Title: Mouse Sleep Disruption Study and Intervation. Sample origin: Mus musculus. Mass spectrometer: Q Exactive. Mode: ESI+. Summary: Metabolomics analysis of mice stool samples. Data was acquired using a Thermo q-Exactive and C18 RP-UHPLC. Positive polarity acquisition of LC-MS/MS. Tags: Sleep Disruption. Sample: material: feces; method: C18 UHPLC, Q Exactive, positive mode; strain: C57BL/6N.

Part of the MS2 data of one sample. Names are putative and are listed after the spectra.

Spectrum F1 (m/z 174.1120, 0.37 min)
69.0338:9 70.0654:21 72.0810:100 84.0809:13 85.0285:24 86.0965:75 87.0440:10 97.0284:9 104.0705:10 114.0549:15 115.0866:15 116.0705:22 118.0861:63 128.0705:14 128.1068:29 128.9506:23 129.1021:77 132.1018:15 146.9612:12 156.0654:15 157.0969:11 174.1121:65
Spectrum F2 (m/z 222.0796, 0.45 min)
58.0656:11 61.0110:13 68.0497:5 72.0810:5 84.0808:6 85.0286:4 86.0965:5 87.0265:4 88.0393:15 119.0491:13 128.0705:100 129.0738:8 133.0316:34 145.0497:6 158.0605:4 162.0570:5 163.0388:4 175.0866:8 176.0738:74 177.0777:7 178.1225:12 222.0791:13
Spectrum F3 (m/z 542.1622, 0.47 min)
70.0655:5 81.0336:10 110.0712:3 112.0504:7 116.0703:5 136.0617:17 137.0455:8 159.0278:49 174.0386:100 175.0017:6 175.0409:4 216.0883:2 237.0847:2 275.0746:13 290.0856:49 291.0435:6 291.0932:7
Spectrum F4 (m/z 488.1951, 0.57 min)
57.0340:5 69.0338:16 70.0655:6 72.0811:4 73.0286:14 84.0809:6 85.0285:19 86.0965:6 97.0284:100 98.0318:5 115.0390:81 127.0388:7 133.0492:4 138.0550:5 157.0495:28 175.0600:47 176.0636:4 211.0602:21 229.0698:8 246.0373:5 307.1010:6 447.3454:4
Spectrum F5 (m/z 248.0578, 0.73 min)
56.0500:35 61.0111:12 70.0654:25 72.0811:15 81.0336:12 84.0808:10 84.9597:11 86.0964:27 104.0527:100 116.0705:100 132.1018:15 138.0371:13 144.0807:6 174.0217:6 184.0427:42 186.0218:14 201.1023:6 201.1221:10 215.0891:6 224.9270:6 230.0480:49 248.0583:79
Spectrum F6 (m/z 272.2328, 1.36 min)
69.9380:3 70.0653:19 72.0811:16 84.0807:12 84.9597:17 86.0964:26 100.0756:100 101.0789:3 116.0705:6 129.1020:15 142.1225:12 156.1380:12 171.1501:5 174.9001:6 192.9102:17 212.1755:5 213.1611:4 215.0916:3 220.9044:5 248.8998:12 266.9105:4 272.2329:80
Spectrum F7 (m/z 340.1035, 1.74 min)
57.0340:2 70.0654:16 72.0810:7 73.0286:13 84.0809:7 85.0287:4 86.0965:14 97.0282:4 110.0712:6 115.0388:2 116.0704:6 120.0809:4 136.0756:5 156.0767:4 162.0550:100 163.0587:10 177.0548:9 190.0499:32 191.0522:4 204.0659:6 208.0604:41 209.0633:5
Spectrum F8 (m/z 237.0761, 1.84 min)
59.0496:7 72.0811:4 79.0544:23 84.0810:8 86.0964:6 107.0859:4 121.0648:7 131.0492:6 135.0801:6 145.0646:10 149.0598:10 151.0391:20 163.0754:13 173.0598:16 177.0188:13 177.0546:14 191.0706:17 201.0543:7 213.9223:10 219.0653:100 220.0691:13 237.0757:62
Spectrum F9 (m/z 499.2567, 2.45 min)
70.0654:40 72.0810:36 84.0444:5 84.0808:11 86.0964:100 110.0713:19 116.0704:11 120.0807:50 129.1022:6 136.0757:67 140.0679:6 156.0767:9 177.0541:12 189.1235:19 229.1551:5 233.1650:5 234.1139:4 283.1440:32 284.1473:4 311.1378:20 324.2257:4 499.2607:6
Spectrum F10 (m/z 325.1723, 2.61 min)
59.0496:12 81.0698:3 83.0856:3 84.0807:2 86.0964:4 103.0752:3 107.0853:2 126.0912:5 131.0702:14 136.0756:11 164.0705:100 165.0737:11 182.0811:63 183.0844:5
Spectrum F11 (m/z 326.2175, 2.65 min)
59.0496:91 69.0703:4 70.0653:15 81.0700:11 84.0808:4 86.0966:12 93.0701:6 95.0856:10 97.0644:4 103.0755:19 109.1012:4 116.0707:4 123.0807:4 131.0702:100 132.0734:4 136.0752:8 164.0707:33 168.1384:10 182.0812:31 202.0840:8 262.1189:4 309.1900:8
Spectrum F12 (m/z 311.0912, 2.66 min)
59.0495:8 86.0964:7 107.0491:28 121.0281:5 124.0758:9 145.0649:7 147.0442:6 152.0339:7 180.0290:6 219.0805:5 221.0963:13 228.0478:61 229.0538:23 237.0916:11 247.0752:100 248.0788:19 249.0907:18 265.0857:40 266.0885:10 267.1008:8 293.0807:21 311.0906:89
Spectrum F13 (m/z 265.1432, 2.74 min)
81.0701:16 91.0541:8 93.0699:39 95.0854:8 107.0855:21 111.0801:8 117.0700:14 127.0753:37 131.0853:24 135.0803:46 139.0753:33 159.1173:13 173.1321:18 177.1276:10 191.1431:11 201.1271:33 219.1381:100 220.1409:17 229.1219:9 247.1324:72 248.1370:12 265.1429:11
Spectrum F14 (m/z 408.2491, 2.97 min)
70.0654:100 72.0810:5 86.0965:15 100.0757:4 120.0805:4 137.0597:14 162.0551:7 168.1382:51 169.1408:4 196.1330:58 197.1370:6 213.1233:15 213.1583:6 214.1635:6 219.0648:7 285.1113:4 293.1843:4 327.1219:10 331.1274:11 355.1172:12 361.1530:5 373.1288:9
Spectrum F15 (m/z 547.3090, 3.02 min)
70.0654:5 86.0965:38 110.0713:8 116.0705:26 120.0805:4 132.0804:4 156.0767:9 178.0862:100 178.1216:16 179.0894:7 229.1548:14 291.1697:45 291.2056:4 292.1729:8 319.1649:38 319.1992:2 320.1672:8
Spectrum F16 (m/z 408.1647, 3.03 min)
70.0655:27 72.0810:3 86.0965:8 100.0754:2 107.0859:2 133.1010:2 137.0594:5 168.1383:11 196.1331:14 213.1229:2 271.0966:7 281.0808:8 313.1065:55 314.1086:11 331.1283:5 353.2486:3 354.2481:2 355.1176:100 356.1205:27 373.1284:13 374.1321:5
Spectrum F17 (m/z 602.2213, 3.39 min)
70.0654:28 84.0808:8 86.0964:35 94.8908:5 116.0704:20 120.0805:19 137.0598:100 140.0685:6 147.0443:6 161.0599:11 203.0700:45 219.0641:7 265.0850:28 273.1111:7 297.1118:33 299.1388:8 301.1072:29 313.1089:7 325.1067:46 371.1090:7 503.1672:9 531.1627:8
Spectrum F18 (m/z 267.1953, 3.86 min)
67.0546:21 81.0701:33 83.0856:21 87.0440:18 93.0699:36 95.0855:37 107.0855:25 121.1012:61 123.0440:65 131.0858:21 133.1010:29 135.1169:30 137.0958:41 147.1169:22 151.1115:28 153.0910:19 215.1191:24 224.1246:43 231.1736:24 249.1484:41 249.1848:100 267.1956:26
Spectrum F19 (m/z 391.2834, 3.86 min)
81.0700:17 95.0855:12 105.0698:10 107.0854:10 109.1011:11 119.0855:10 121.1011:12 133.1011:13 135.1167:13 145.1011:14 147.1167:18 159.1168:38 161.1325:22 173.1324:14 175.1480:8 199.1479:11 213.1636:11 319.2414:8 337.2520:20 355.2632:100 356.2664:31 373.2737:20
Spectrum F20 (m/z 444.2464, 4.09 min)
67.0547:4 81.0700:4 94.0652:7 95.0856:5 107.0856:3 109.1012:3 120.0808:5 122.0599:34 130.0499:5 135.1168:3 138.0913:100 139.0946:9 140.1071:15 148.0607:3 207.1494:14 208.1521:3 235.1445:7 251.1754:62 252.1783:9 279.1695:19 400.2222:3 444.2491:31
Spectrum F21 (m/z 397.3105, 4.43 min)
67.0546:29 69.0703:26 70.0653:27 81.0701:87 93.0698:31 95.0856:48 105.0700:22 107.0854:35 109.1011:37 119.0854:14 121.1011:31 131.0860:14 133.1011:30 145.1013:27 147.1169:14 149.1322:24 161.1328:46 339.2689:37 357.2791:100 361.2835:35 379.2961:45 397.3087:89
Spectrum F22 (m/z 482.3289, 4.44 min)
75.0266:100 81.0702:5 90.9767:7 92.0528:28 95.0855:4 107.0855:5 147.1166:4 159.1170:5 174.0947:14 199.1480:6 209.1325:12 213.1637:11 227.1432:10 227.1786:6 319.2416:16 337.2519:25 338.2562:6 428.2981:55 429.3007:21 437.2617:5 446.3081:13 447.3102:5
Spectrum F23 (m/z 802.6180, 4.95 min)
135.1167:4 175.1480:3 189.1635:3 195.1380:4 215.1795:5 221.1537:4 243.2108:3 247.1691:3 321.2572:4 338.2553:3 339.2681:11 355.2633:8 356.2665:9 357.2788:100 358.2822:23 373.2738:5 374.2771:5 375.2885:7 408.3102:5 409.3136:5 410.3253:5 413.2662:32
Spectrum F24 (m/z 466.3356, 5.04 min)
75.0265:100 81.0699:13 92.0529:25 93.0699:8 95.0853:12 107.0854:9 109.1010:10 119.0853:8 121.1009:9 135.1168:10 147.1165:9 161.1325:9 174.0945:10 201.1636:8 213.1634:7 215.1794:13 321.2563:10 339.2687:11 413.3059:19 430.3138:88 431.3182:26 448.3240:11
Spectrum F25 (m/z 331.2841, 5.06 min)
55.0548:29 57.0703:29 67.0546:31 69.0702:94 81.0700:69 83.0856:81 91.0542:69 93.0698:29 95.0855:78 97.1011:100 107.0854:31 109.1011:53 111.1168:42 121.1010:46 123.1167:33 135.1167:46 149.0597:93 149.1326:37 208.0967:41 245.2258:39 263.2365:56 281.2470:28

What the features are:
F1 (174.1120): Ion C8H16NO3+, likely [M+H]+ of C8H15NO3; structure open. Class: Carboxylic acids and derivatives. Estimated probability 0.97.
Peak assignments: 69.0338 = C4H5O+; 70.0654 = C4H8N+; 72.0810 = C4H10N+; 84.0809 = C5H10N+ loss of C3H6O3; 85.0285 = C4H5O2+ loss of C4H11NO; 86.0965 = C5H12N+ loss of C3H4O3; 87.0440 = C4H7O2+ loss of C4H9NO; 97.0284 = C5H5O2+ loss of C3H11NO; 104.0705 = C4H10NO2+ loss of C4H6O; 114.0549 = C5H8NO2+ loss of C3H8O; 116.0705 = C5H10NO2+ loss of C3H6O; 118.0861 = C5H12NO2+ loss of C3H4O; 128.0705 = C6H10NO2+ loss of C2H6O; 128.1068 = C7H14NO+ loss of CH2O2; 132.1018 = C6H14NO2+ loss of C2H2O; 174.1121 = C8H16NO3+ (precursor)
F2 (222.0796): Ion C8H16NO4S+, likely [M+H]+ of C8H15NO4S; structure open. Class: Carboxylic acids and derivatives.
Peak assignments: 58.0656 = C3H8N+; 61.0110 = C2H5S+; 68.0497 = C4H6N+; 72.0810 = C4H10N+; 84.0808 = C5H10N+; 86.0965 = C5H12N+; 88.0393 = C3H6NO2+; 119.0491 = C8H7O+; 128.0705 = C6H10NO2+ loss of C2H6O2S; 133.0316 = C5H9O2S+ loss of C3H7NO2; 145.0497 = C6H9O4+ loss of C2H7NS; 176.0738 = C7H14NO2S+ loss of CH2O2; 222.0791 = C8H16NO4S+ (precursor)
F3 (542.1622): No annotation.
F4 (488.1951): Ion C18H34NO14+, likely [M+NH4]+ of C18H30O14; structure open. Class: Organooxygen compounds.
Peak assignments: 57.0340 = C3H5O+; 69.0338 = C4H5O+; 73.0286 = C3H5O2+; 85.0285 = C4H5O2+; 97.0284 = C5H5O2+; 115.0390 = C5H7O3+; 127.0388 = C6H7O3+; 157.0495 = C7H9O4+; 175.0600 = C7H11O5+; 211.0602 = C10H11O5+; 229.0698 = C10H13O6+; 307.1010 = C12H19O9+
F5 (248.0578): Ion formula C9H14NO5S+; adduct and structure open. Estimated probability 0.99.
Peak assignments: 56.0500 = C3H6N+; 61.0111 = C2H5S+; 70.0654 = C4H8N+; 72.0811 = C4H10N+; 81.0336 = C5H5O+; 84.0808 = C5H10N+; 86.0964 = C5H12N+; 104.0527 = C4H10NS+; 116.0705 = C5H10NO2+; 132.1018 = C6H14NO2+; 138.0371 = C7H8NS+; 174.0217 = C6H8NO3S+ loss of C3H6O2; 184.0427 = C8H10NO2S+ loss of CH2O2 + H2O; 186.0218 = C7H8NO3S+ loss of C2H6O2; 230.0480 = C9H12NO4S+ loss of H2O; 248.0583 = C9H14NO5S+ (precursor)
F6 (272.2328): Ion formula C14H30N3O2+; adduct and structure open.
Peak assignments: 70.0653 = C4H8N+; 72.0811 = C4H10N+; 84.0807 = C5H10N+; 86.0964 = C5H12N+; 100.0756 = C5H10NO+; 116.0705 = C5H10NO2+; 129.1020 = C6H13N2O+; 142.1225 = C8H16NO+; 156.1380 = C9H18NO+; 171.1501 = C9H19N2O+; 212.1755 = C11H22N3O+ loss of C3H8O; 213.1611 = C11H21N2O2+ loss of C3H9N; 272.2329 = C14H30N3O2+ (precursor)
F7 (340.1035): Ion C15H18NO8+, likely [M+H]+ of C15H17NO8; structure open. Estimated probability 0.98.
Peak assignments: 70.0654 = C4H8N+; 72.0810 = C4H10N+; 73.0286 = C3H5O2+; 84.0809 = C5H10N+; 86.0965 = C5H12N+; 116.0704 = C5H10NO2+; 120.0809 = C8H10N+; 136.0756 = C8H10NO+; 162.0550 = C9H8NO2+; 177.0548 = C10H9O3+; 190.0499 = C10H8NO3+; 204.0659 = C11H10NO3+; 208.0604 = C10H10NO4+
F8 (237.0761): Ion C12H13O5+, likely [M+H]+ of C12H12O5; structure open.
Peak assignments: 59.0496 = C3H7O+; 79.0544 = C6H7+; 121.0648 = C8H9O+; 131.0492 = C9H7O+; 135.0801 = C9H11O+; 145.0646 = C10H9O+ loss of C2H4O4; 149.0598 = C9H9O2+ loss of C3H4O3; 151.0391 = C8H7O3+ loss of C4H6O2; 163.0754 = C10H11O2+ loss of C2H2O3; 173.0598 = C11H9O2+ loss of CH2O2 + H2O; 177.0188 = C9H5O4+ loss of C3H8O; 177.0546 = C10H9O3+ loss of C2H4O2; 191.0706 = C11H11O3+ loss of CH2O2; 201.0543 = C12H9O3+ loss of 2 H2O; 219.0653 = C12H11O4+ loss of H2O; 237.0757 = C12H13O5+ (precursor)
F9 (499.2567): Ion C26H35N4O6+, likely [M+H]+ of C26H34N4O6; structure open. Class: Polypeptides.
Peak assignments: 70.0654 = C4H8N+; 72.0810 = C4H10N+; 84.0444 = C4H6NO+; 84.0808 = C5H10N+; 86.0964 = C5H12N+; 110.0713 = C5H8N3+; 116.0704 = C5H10NO2+; 120.0807 = C8H10N+; 129.1022 = C6H13N2O+; 136.0757 = C8H10NO+; 156.0767 = C6H10N3O2+; 177.0541 = C10H9O3+; 189.1235 = C8H17N2O3+; 229.1551 = C11H21N2O3+; 233.1650 = C14H21N2O+; 283.1440 = C17H19N2O2+; 311.1378 = C18H19N2O3+; 499.2607 = C26H35N4O6+ (precursor)
Candidates for C26H34N4O6 [M+H]+, with the chance of each: CCC(C)C(NC(=O)C(Cc1ccccc1)NC(=O)C(N)Cc1ccc(O)cc1)C(=O)NCC(=O)O (in silico) 0.15; none of these 0.85
F10 (325.1723): Unassigned.
F11 (326.2175): Ion formula C14H32NO7+; adduct and structure open. Estimated probability 0.99.
Peak assignments: 59.0496 = C3H7O+; 69.0703 = C5H9+; 81.0700 = C6H9+; 93.0701 = C7H9+; 95.0856 = C7H11+; 97.0644 = C6H9O+; 103.0755 = C5H11O2+; 109.1012 = C8H13+; 123.0807 = C8H11O+; 131.0702 = C6H11O3+; 164.0707 = C9H10NO2+; 168.1384 = C10H18NO+; 309.1900 = C14H29O7+ loss of NH3
F12 (311.0912): Ion formula C18H15O5+; adduct and structure open.
Peak assignments: 59.0495 = C3H7O+; 107.0491 = C7H7O+; 121.0281 = C7H5O2+; 145.0649 = C10H9O+; 147.0442 = C9H7O2+; 219.0805 = C16H11O+ loss of C2H4O4; 221.0963 = C16H13O+ loss of C2H2O4; 237.0916 = C16H13O2+ loss of C2H2O3; 247.0752 = C17H11O2+ loss of CH2O2 + H2O; 249.0907 = C17H13O2+ loss of CH2O3; 265.0857 = C17H13O3+ loss of CH2O2; 267.1008 = C17H15O3+ loss of CO2; 293.0807 = C18H13O4+ loss of H2O; 311.0906 = C18H15O5+ (precursor)
F13 (265.1432): Ion C15H21O4+, likely [M+H]+ of C15H20O4; structure open. Estimated probability 0.89.
Peak assignments: 81.0701 = C6H9+; 91.0541 = C7H7+; 93.0699 = C7H9+; 95.0854 = C7H11+; 107.0855 = C8H11+; 111.0801 = C7H11O+; 117.0700 = C9H9+; 127.0753 = C7H11O2+; 131.0853 = C10H11+; 135.0803 = C9H11O+; 139.0753 = C8H11O2+; 159.1173 = C12H15+; 173.1321 = C13H17+ loss of C2H4O4; 177.1276 = C12H17O+ loss of C3H4O3; 191.1431 = C13H19O+ loss of C2H2O3; 201.1271 = C14H17O+ loss of CH2O2 + H2O; 219.1381 = C14H19O2+ loss of CH2O2; 229.1219 = C15H17O2+ loss of 2 H2O; 247.1324 = C15H19O3+ loss of H2O; 265.1429 = C15H21O4+ (precursor)
F14 (408.2491): Ion C21H34N3O5+, likely [M+H]+ of C21H33N3O5; structure open.
Peak assignments: 70.0654 = C4H8N+; 72.0810 = C4H10N+; 86.0965 = C5H12N+; 100.0757 = C5H10NO+; 120.0805 = C8H10N+; 137.0597 = C8H9O2+; 162.0551 = C9H8NO2+; 168.1382 = C10H18NO+; 196.1330 = C11H18NO2+; 213.1233 = C10H17N2O3+; 213.1583 = C11H21N2O2+; 219.0648 = C12H11O4+
Candidates for C21H33N3O5 [M+H]+, with the chance of each: CC(C)CCC(=O)N1CCCC1C(=O)N1CCCC1C(=O)N1CCCC1C(=O)O (in silico) 0.20; none of these 0.80
F15 (547.3090): Ion C28H43N4O7+, likely [M+H]+ of C28H42N4O7; structure open. Estimated probability 0.94.
Peak assignments: 70.0654 = C4H8N+; 86.0965 = C5H12N+; 110.0713 = C5H8N3+; 116.0705 = C5H10NO2+; 156.0767 = C6H10N3O2+; 178.0862 = C10H12NO2+; 178.1216 = C11H16NO+; 229.1548 = C11H21N2O3+; 291.1697 = C16H23N2O3+; 319.1649 = C17H23N2O4+
F16 (408.1647): Ion formula C20H26NO8+; adduct and structure open.
Peak assignments: 137.0594 = C8H9O2+; 168.1383 = C10H18NO+; 196.1331 = C11H18NO2+; 271.0966 = C16H15O4+; 281.0808 = C17H13O4+; 313.1065 = C18H17O5+ loss of C2H9NO3; 355.1176 = C20H19O6+ loss of 2 H2O + NH3; 373.1284 = C20H21O7+ loss of H2O + NH3
F17 (602.2213): Ion formula C30H36NO12+; adduct and structure open.
Peak assignments: 137.0598 = C8H9O2+; 147.0443 = C9H7O2+; 161.0599 = C10H9O2+; 203.0700 = C12H11O3+; 219.0641 = C12H11O4+; 265.0850 = C17H13O3+; 273.1111 = C16H17O4+; 297.1118 = C18H17O4+; 301.1072 = C17H17O5+; 325.1067 = C19H17O5+; 503.1672 = C29H27O8+ loss of CH9NO4; 531.1627 = C30H27O9+ loss of H9NO3
F18 (267.1953): Ion formula C16H27O3+; adduct and structure open.
Peak assignments: 67.0546 = C5H7+; 81.0701 = C6H9+; 83.0856 = C6H11+; 87.0440 = C4H7O2+; 93.0699 = C7H9+; 95.0855 = C7H11+; 107.0855 = C8H11+; 121.1012 = C9H13+; 123.0440 = C7H7O2+; 131.0858 = C10H11+; 133.1010 = C10H13+; 135.1169 = C10H15+; 137.0958 = C9H13O+; 147.1169 = C11H15+; 151.1115 = C10H15O+; 153.0910 = C9H13O2+; 231.1736 = C16H23O+ loss of 2 H2O; 249.1848 = C16H25O2+ loss of H2O; 267.1956 = C16H27O3+ (precursor)
F19 (391.2834): [M+H-H2O]+ of C24H40O5: cholic acid, CC(CCC(=O)O)C1CCC2C3C(O)CC4CC(O)CCC4(C)C3CC(O)C12C, or an isomer much like it. Class: Steroids and steroid derivatives.
Peak assignments: 81.0700 = C6H9+; 95.0855 = C7H11+; 105.0698 = C8H9+; 107.0854 = C8H11+; 109.1011 = C8H13+; 119.0855 = C9H11+; 121.1011 = C9H13+; 133.1011 = C10H13+; 135.1167 = C10H15+; 145.1011 = C11H13+; 147.1167 = C11H15+; 159.1168 = C12H15+; 161.1325 = C12H17+; 173.1324 = C13H17+; 175.1480 = C13H19+; 199.1479 = C15H19+; 213.1636 = C16H21+; 319.2414 = C24H31+ loss of H8O4; 337.2520 = C24H33O+ loss of 3 H2O; 355.2632 = C24H35O2+ loss of 2 H2O; 373.2737 = C24H37O3+ loss of H2O
Candidates, with the chance of each: 3alpha,12alpha-Dihydroxy-5beta-chol-8-en-24-oic Acid, CC(CCC(=O)O)C1CCC2C3=C(CC(O)C21C)C1(C)CCC(O)CC1CC3 as [M+H]+ 0.16; cholic acid, CC(CCC(=O)O)C1CCC2C3C(O)CC4CC(O)CCC4(C)C3CC(O)C12C as [M+H-H2O]+ 0.10; avicholic acid, CC(CCC(=O)O)C1C(O)CC2C3C(O)CC4CC(O)CCC4(C)C3CCC21C as [M+H-H2O]+ 0.03; none of these 0.71
F20 (444.2464): No confident match or formula.
F21 (397.3105): Precursor ion composition C27H41O2+; no structure assigned.
Peak assignments: 67.0546 = C5H7+; 69.0703 = C5H9+; 81.0701 = C6H9+; 93.0698 = C7H9+; 95.0856 = C7H11+; 105.0700 = C8H9+; 107.0854 = C8H11+; 109.1011 = C8H13+; 119.0854 = C9H11+; 121.1011 = C9H13+; 131.0860 = C10H11+; 133.1011 = C10H13+; 145.1013 = C11H13+; 147.1169 = C11H15+; 149.1322 = C11H17+; 161.1328 = C12H17+; 339.2689 = C24H35O+ loss of C3H6O; 357.2791 = C24H37O2+ loss of C3H4; 397.3087 = C27H41O2+ (precursor)
F22 (482.3289): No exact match. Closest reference: Met-CA, CSCCC(NC(=O)CCC(C)C1CCC2C3C(O)CC4CC(O)CCC4(C)C3CC(O)C12C)C(=O)O ([M+H]+ 540.3353), shifted by -58.0055 (-C2H2O2). Likely C27H47NO4S, observed as [M+H]+. The scaffold is a hypothesis.
Peak assignments: 75.0266 = C3H7S+; 92.0528 = C3H10NS+; 95.0855 = C7H11+; 107.0855 = C8H11+; 147.1166 = C11H15+; 159.1170 = C12H15+; 174.0947 = C8H16NOS+; 199.1480 = C15H19+; 209.1325 = C16H17+; 213.1637 = C16H21+; 227.1432 = C16H19O+; 227.1786 = C17H23+; 319.2416 = C24H31+; 337.2519 = C24H33O+; 428.2981 = C27H42NOS+ loss of 3 H2O; 446.3081 = C27H44NO2S+ loss of 2 H2O
F23 (802.6180): Ion formula C48H84NO8+; adduct and structure open. This ion alone may not settle the call.
Peak assignments: 195.1380 = C12H19O2+; 215.1795 = C16H23+; 321.2572 = C24H33+; 339.2681 = C24H35O+; 355.2633 = C24H35O2+; 357.2788 = C24H37O2+; 373.2738 = C24H37O3+; 375.2885 = C24H39O3+; 408.3102 = C24H42NO4+; 409.3136 = C21H45O7+; 410.3253 = C24H44NO4+; 413.2662 = C26H37O4+
F24 (466.3356): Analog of Met-HDCA (CSCCC(NC(=O)CCC(C)C1CCC2C3CC(O)C4CC(O)CCC4(C)C3CCC12C)C(=O)O); mass difference -58.0055, -C2H2O2. So [M+H]+ of C27H47NO3S. The link is tentative.
Peak assignments: 75.0265 = C3H7S+; 81.0699 = C6H9+; 92.0529 = C3H10NS+; 93.0699 = C7H9+; 95.0853 = C7H11+; 107.0854 = C8H11+; 109.1010 = C8H13+; 119.0853 = C9H11+; 121.1009 = C9H13+; 135.1168 = C10H15+; 147.1165 = C11H15+; 161.1325 = C12H17+; 174.0945 = C8H16NOS+; 201.1636 = C15H21+; 213.1634 = C16H21+; 215.1794 = C16H23+; 321.2563 = C24H33+; 339.2687 = C24H35O+; 430.3138 = C27H44NOS+ loss of 2 H2O; 448.3240 = C27H46NO2S+ loss of H2O
F25 (331.2841): Ion C19H39O4+, likely [M+H]+ of C19H38O4; structure open. Class: Fatty Acyls. Estimated probability 0.97.
Peak assignments: 55.0548 = C4H7+; 57.0703 = C4H9+; 67.0546 = C5H7+; 69.0702 = C5H9+; 81.0700 = C6H9+; 83.0856 = C6H11+; 91.0542 = C7H7+; 93.0698 = C7H9+; 95.0855 = C7H11+; 97.1011 = C7H13+; 107.0854 = C8H11+; 109.1011 = C8H13+; 111.1168 = C8H15+; 121.1010 = C9H13+; 123.1167 = C9H15+; 135.1167 = C10H15+; 149.1326 = C11H17+; 245.2258 = C18H29+ loss of CH10O4; 263.2365 = C18H31O+ loss of CH8O3; 281.2470 = C18H33O2+ loss of CH6O2
Candidates for C19H38O4 [M+H]+, with the chance of each: methyl 9,18-dihydroxyoctadecanoate, COC(=O)CCCCCCCC(O)CCCCCCCCCO 0.14; methyl 10,18-dihydroxyoctadecanoate, COC(=O)CCCCCCCCC(O)CCCCCCCCO 0.13; methyl 9,10-dihydroxyoctadecanoate, CCCCCCCCC(O)C(O)CCCCCCCC(=O)OC 0.04; none of these 0.69
